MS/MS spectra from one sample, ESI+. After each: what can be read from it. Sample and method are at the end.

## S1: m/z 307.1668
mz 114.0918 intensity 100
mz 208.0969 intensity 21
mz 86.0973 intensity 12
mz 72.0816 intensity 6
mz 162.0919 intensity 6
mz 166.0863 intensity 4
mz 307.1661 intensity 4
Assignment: Likely formula C16H22N2O4 ([M+H]+, ion C16H23N2O4+). RT 1100 s.
Peak formulas, by exact mass: m/z 72.0816 C4H10N+ | m/z 86.0973 C5H12N+ | m/z 114.0918 C6H12NO+ | m/z 162.0919 C10H12NO+ | m/z 166.0863 C9H12NO2+ | m/z 208.0969 C11H14NO3+ | m/z 307.1661 precursor

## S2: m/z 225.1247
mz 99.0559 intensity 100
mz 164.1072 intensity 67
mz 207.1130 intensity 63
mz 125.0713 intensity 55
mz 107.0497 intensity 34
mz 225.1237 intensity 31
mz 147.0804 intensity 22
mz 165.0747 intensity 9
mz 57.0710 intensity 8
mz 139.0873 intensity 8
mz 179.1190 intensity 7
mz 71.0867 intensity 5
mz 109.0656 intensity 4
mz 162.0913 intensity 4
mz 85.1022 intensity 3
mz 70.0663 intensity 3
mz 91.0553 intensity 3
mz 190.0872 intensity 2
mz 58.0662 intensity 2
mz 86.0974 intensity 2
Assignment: Likely formula C11H16N2O3 ([M+H]+, ion C11H17N2O3+). RT 1108 s.
Peak formulas, by exact mass: m/z 57.0710 C4H9+ | m/z 99.0559 C4H7N2O+ | m/z 107.0497 C7H7O+ | m/z 109.0656 C7H9O+ | m/z 125.0713 C6H9N2O+ | m/z 139.0873 C7H11N2O+ | m/z 147.0804 C10H11O+ | m/z 162.0913 C10H12NO+ | m/z 164.1072 C10H14NO+ | m/z 179.1190 C10H15N2O+ | m/z 207.1130 C11H15N2O2+ | m/z 225.1237 precursor

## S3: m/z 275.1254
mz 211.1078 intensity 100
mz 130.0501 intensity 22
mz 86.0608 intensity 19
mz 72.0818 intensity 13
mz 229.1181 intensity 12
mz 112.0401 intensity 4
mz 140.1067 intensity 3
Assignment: Likely formula C11H18N2O6 ([M+H]+, ion C11H19N2O6+). RT 1039 s.
Peak formulas, by exact mass: m/z 72.0818 C4H10N+ | m/z 86.0608 C4H8NO+ | m/z 130.0501 C5H8NO3+ | m/z 211.1078 C10H15N2O3+ | m/z 229.1181 C10H17N2O4+

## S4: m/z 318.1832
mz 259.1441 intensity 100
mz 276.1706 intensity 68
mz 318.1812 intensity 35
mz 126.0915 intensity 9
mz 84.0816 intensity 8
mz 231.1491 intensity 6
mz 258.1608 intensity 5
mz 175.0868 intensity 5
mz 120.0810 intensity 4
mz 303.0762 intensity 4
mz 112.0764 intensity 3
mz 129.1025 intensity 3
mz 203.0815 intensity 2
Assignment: Likely formula C17H23N3O3 ([M+H]+, ion C17H24N3O3+). Class: Carboxylic acids and derivatives. RT 1035 s.
Candidates for C17H23N3O3 [M+H]+, with the chance of each: CC(=O)NCCCCC1NC(=O)C(Cc2ccccc2)NC1=O (in silico) (17%) | not listed (83%)
Peak formulas, by exact mass: m/z 84.0816 C5H10N+ | m/z 120.0810 C8H10N+ | m/z 126.0915 C7H12NO+ | m/z 175.0868 C10H11N2O+ | m/z 231.1491 C14H19N2O+ | m/z 258.1608 C15H20N3O+ | m/z 259.1441 C15H19N2O2+ | m/z 276.1706 C15H22N3O2+ | m/z 318.1812 precursor

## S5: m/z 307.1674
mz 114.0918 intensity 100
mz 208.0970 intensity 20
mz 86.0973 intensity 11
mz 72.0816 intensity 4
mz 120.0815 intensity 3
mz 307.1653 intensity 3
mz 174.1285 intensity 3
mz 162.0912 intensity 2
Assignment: Likely formula C16H22N2O4 ([M+H]+, ion C16H23N2O4+). Class: Carboxylic acids and derivatives. RT 1028 s.
Candidates for C16H22N2O4 [M+H]+, with the chance of each: Acetyl-valyl-phenylalanine, CC(=O)NC(C(=O)NC(Cc1ccccc1)C(=O)O)C(C)C (5%) | acetyl-phenylalanylvaline, CC(=O)NC(Cc1ccccc1)C(=O)NC(C(=O)O)C(C)C (5%) | not listed (90%)
Peak formulas, by exact mass: m/z 72.0816 C4H10N+ | m/z 86.0973 C5H12N+ | m/z 114.0918 C6H12NO+ | m/z 208.0970 C11H14NO3+ | m/z 307.1653 precursor

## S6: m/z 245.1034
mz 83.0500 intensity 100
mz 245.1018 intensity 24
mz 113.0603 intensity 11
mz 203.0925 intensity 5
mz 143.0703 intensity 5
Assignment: The ion is C11H17O6+. RT 1043 s.
Peak formulas, by exact mass: m/z 83.0500 C5H7O+ | m/z 113.0603 C6H9O2+ | m/z 143.0703 C7H11O3+ | m/z 203.0925 C9H15O5+ | m/z 245.1018 precursor

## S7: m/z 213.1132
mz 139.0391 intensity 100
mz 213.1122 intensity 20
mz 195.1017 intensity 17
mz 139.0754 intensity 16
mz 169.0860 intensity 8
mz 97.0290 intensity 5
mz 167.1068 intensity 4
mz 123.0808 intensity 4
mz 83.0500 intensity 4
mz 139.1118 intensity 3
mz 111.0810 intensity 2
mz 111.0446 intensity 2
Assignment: The ion is C11H17O4+. RT 1056 s.
Peak formulas, by exact mass: m/z 83.0500 C5H7O+ | m/z 97.0290 C5H5O2+ | m/z 123.0808 C8H11O+ | m/z 139.0391 C7H7O3+ | m/z 139.0754 C8H11O2+ | m/z 167.1068 C10H15O2+ | m/z 169.0860 C9H13O3+ | m/z 195.1017 C11H15O3+ | m/z 213.1122 precursor

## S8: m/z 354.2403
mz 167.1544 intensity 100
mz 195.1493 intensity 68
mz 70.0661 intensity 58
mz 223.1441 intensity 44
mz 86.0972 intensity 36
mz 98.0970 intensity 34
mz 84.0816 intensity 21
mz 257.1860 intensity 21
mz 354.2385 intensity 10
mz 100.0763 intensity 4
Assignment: Likely formula C18H31N3O4 ([M+H]+, ion C18H32N3O4+). Class: Carboxylic acids and derivatives. RT 1090 s.
Peak formulas, by exact mass: m/z 70.0661 C4H8N+ | m/z 84.0816 C5H10N+ | m/z 86.0972 C5H12N+ | m/z 98.0970 C6H12N+ | m/z 100.0763 C5H10NO+ | m/z 167.1544 C10H19N2+ | m/z 195.1493 C11H19N2O+ | m/z 223.1441 C12H19N2O2+ | m/z 257.1860 C13H25N2O3+ | m/z 354.2385 precursor

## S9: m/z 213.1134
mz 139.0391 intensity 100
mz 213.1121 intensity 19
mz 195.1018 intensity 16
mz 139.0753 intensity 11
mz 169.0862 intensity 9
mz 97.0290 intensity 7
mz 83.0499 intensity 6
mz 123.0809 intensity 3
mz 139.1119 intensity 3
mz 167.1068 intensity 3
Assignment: The ion is C11H17O4+. RT 1105 s.
Peak formulas, by exact mass: m/z 83.0499 C5H7O+ | m/z 97.0290 C5H5O2+ | m/z 139.0391 C7H7O3+ | m/z 139.0753 C8H11O2+ | m/z 169.0862 C9H13O3+ | m/z 195.1018 C11H15O3+ | m/z 213.1121 precursor

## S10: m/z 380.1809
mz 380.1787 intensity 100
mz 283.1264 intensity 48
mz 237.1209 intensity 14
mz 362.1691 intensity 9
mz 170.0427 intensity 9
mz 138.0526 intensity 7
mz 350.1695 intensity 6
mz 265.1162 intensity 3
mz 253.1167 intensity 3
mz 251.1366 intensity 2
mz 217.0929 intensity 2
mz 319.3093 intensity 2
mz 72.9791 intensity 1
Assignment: Likely formula C16H27N3O6 ([M+Na]+, ion C16H27N3NaO6+). Class: Carboxylic acids and derivatives. RT 1099 s.
Peak formulas, by exact mass: m/z 138.0526 C5H9NNaO2+ | m/z 170.0427 C5H9NNaO4+ | m/z 237.1209 C10H18N2NaO3+ | m/z 251.1366 C11H20N2NaO3+ | m/z 253.1167 C10H18N2NaO4+ | m/z 265.1162 C11H18N2NaO4+ | m/z 283.1264 C11H20N2NaO5+ | m/z 350.1695 C15H25N3NaO5+ | m/z 362.1691 C16H25N3NaO5+ | m/z 380.1787 precursor

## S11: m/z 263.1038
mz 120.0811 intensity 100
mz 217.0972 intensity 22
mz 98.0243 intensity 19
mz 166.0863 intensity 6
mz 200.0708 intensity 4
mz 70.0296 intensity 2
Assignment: Likely formula C13H14N2O4 ([M+H]+, ion C13H15N2O4+). RT 1090 s.
Candidates for C13H14N2O4 [M+H]+, with the chance of each: NC(=O)C=CC(=O)NC(Cc1ccccc1)C(=O)O (in silico) (16%) | not listed (84%)
Peak formulas, by exact mass: m/z 98.0243 C4H4NO2+ | m/z 120.0811 C8H10N+ | m/z 166.0863 C9H12NO2+ | m/z 217.0972 C12H13N2O2+

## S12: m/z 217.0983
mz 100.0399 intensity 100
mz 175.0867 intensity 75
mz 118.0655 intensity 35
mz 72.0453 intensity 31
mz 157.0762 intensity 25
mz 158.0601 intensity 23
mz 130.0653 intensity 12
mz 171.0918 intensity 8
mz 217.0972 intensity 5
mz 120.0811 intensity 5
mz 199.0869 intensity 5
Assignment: The ion is C12H13N2O2+. RT 1089 s.
Peak formulas, by exact mass: m/z 72.0453 C3H6NO+ | m/z 100.0399 C4H6NO2+ | m/z 118.0655 C8H8N+ | m/z 120.0811 C8H10N+ | m/z 130.0653 C9H8N+ | m/z 157.0762 C10H9N2+ | m/z 158.0601 C10H8NO+ | m/z 171.0918 C11H11N2+ | m/z 175.0867 C10H11N2O+ | m/z 199.0869 C12H11N2O+ | m/z 217.0972 precursor

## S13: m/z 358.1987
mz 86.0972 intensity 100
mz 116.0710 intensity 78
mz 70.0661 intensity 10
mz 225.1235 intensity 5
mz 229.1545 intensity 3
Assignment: Likely formula C16H27N3O6 ([M+H]+, ion C16H28N3O6+). Class: Carboxylic acids and derivatives. RT 1084 s.
Candidates for C16H27N3O6 [M+H]+, with the chance of each: CCC(C)C(NC(=O)C(CO)NC(C)=O)C(=O)N1CCCC1C(=O)O (in silico) (12%) | not listed (88%)
Peak formulas, by exact mass: m/z 70.0661 C4H8N+ | m/z 86.0972 C5H12N+ | m/z 116.0710 C5H10NO2+ | m/z 225.1235 C11H17N2O3+

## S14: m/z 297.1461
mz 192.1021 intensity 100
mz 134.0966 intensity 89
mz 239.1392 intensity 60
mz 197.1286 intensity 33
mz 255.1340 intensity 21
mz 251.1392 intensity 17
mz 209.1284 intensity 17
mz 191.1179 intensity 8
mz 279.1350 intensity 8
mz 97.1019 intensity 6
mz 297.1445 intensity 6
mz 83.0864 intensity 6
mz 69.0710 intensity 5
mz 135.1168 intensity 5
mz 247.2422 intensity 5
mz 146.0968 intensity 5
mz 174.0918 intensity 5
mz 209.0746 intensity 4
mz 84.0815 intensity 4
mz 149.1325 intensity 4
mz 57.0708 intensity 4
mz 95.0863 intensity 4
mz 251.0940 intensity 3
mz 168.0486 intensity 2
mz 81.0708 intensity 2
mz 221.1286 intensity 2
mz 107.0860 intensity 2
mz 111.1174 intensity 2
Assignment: Likely formula C14H20N2O5 ([M+H]+, ion C14H21N2O5+). RT 1112 s.
Candidates for C14H20N2O5 [M+H]+, with the chance of each: CC(=O)NC(CCCCn1cccc1C(=O)CO)C(=O)O (in silico) (11%) | CC(=O)NC(CCCCn1c(C=O)ccc1CO)C(=O)O (in silico) (3%) | not listed (86%)
Peak formulas, by exact mass: m/z 57.0708 C4H9+ | m/z 69.0710 C5H9+ | m/z 83.0864 C6H11+ | m/z 84.0815 C5H10N+ | m/z 97.1019 C7H13+ | m/z 134.0966 C9H12N+ | m/z 135.1168 C10H15+ | m/z 146.0968 C10H12N+ | m/z 149.1325 C11H17+ | m/z 174.0918 C11H12NO+ | m/z 191.1179 C11H15N2O+ | m/z 192.1021 C11H14NO2+ | m/z 197.1286 C10H17N2O2+ | m/z 209.1284 C11H17N2O2+ | m/z 239.1392 C12H19N2O3+ | m/z 251.1392 C13H19N2O3+ | m/z 255.1340 C12H19N2O4+ | m/z 279.1350 C14H19N2O4+ | m/z 297.1445 precursor

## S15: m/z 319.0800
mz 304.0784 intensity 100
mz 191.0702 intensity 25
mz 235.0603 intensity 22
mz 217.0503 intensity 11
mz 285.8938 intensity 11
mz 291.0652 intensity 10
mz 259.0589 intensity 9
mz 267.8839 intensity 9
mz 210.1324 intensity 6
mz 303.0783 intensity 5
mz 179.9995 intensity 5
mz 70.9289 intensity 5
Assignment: No annotation. RT 1064 s.

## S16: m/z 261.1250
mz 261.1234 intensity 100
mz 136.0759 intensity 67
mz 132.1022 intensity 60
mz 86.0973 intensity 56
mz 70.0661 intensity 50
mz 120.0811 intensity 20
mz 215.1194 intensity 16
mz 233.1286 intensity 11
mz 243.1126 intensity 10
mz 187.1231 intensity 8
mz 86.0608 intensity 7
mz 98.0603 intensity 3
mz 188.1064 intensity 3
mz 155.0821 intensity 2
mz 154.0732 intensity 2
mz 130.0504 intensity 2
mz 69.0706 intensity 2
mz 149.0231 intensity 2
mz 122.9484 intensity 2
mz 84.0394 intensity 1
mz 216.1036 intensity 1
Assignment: The ion is C14H17N2O3+. RT 1107 s.
Peak formulas, by exact mass: m/z 70.0661 C4H8N+ | m/z 86.0608 C4H8NO+ | m/z 86.0973 C5H12N+ | m/z 98.0603 C5H8NO+ | m/z 120.0811 C8H10N+ | m/z 136.0759 C8H10NO+ | m/z 187.1231 C12H15N2+ | m/z 215.1194 C13H15N2O+ | m/z 233.1286 C13H17N2O2+ | m/z 243.1126 C14H15N2O2+ | m/z 261.1234 precursor

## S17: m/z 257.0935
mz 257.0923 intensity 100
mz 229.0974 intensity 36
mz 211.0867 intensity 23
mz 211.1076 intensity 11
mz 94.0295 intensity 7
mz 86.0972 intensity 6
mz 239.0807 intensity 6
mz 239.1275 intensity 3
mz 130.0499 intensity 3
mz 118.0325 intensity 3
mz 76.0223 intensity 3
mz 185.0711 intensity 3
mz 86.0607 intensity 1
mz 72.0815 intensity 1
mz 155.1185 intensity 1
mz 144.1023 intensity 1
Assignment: Likely formula C14H12N2O3 ([M+H]+, ion C14H13N2O3+). RT 1045 s.
Candidates for C14H12N2O3 [M+H]+, with the chance of each: dichotomine A, CC(O)c1nc(C(=O)O)cc2c1[nH]c1ccccc12 (18%) | not listed (82%)
Peak formulas, by exact mass: m/z 94.0295 C5H4NO+ | m/z 130.0499 C5H8NO3+ | m/z 185.0711 C11H9N2O+ | m/z 211.0867 C13H11N2O+ | m/z 229.0974 C13H13N2O2+ | m/z 257.0923 precursor

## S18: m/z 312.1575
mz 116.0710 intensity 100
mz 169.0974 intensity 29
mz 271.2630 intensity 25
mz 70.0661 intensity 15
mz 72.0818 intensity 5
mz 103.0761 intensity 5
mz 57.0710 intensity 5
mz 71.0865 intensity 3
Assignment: Likely formula C14H21N3O5 ([M+H]+, ion C14H22N3O5+). RT 1031 s.
Peak formulas, by exact mass: m/z 57.0710 C4H9+ | m/z 70.0661 C4H8N+ | m/z 72.0818 C4H10N+ | m/z 103.0761 C5H11O2+ | m/z 116.0710 C5H10NO2+ | m/z 169.0974 C8H13N2O2+

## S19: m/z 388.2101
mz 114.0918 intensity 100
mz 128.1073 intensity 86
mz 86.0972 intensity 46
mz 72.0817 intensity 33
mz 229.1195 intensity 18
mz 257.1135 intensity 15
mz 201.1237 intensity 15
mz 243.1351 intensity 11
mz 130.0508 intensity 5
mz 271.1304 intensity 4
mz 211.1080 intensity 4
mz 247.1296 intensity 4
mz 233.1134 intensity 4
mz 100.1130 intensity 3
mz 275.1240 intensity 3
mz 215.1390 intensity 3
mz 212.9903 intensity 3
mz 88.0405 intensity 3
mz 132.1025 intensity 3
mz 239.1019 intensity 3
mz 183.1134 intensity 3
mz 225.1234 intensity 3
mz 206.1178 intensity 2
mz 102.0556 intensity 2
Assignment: Likely formula C17H29N3O7 ([M+H]+, ion C17H30N3O7+). RT 1118 s.
Peak formulas, by exact mass: m/z 72.0817 C4H10N+ | m/z 86.0972 C5H12N+ | m/z 114.0918 C6H12NO+ | m/z 128.1073 C7H14NO+ | m/z 130.0508 C5H8NO3+ | m/z 201.1237 C9H17N2O3+ | m/z 229.1195 C10H17N2O4+ | m/z 243.1351 C11H19N2O4+ | m/z 257.1135 C11H17N2O5+ | m/z 271.1304 C12H19N2O5+

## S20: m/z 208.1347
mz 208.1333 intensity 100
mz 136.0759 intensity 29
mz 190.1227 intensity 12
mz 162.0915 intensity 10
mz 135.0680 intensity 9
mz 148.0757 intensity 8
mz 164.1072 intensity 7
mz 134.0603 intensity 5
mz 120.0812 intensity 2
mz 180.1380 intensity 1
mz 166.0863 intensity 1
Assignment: The ion is C12H18NO2+. RT 1044 s.
Peak formulas, by exact mass: m/z 120.0812 C8H10N+ | m/z 134.0603 C8H8NO+ | m/z 135.0680 C8H9NO+• | m/z 136.0759 C8H10NO+ | m/z 148.0757 C9H10NO+ | m/z 162.0915 C10H12NO+ | m/z 164.1072 C10H14NO+ | m/z 190.1227 C12H16NO+ | m/z 208.1333 precursor

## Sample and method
Sample origin: Streptomyces coelicolor
Mass spectrometer: Diones UltiMate 3000
Preparation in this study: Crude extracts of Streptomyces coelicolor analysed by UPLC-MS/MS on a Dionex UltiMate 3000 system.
Study: Streptomyces data August 2019
Tags: Streptomyces
